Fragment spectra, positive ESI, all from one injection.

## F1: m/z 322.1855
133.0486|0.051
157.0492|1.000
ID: Composition C14H28NO7+; not identified further. Elutes at 10.2 min.
Peak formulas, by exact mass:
  m/z 133.0486 C5H9O4+
  m/z 157.0492 C7H9O4+

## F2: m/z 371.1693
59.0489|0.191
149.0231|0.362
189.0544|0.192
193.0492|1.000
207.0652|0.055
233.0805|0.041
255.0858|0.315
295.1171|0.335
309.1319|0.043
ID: C18H27O8+; most likely C18H26O8 as [M+H]+. No structure assigned. Class: Benzene and substituted derivatives. Elutes at 10.2 min.
Peak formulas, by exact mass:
  m/z 59.0489 C3H7O+
  m/z 149.0231 C8H5O3+
  m/z 189.0544 C11H9O3+
  m/z 193.0492 C10H9O4+
  m/z 207.0652 C11H11O4+
  m/z 255.0858 C12H15O6+
  m/z 295.1171 C15H19O6+
  m/z 309.1319 C16H21O6+

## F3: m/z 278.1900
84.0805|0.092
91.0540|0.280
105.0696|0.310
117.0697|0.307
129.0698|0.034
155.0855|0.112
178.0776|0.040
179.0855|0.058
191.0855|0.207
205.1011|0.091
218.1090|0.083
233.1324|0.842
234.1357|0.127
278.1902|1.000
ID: Putatively Amitriptyline (C20H23N, [M+H]+): CN(C)CCC=C1c2ccccc2CCc2ccccc21 Isomers are not excluded. Class: Benzenoids > Dibenzocycloheptenes. Elutes at 10.2 min.
Peak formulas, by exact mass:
  m/z 84.0805 C5H10N+
  m/z 91.0540 C7H7+ benzyl/tropylium
  m/z 105.0696 C8H9+
  m/z 117.0697 C9H9+
  m/z 129.0698 C10H9+
  m/z 155.0855 C12H11+
  m/z 179.0855 C14H11+
  m/z 191.0855 C15H11+
  m/z 205.1011 C16H13+ from *C=C1c2ccccc2CCc2ccccc21
  m/z 233.1324 C18H17+
  m/z 278.1902 C20H24N+ (precursor)

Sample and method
Source given for the study: environmental samples
Acquired on: Q Exactive
Preparation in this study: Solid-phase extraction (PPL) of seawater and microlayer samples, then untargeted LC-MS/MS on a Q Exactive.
Sample: setting: seaspray mesocosm; material: sea surface microlayer; extract: solid-phase extraction (PPL)
Study: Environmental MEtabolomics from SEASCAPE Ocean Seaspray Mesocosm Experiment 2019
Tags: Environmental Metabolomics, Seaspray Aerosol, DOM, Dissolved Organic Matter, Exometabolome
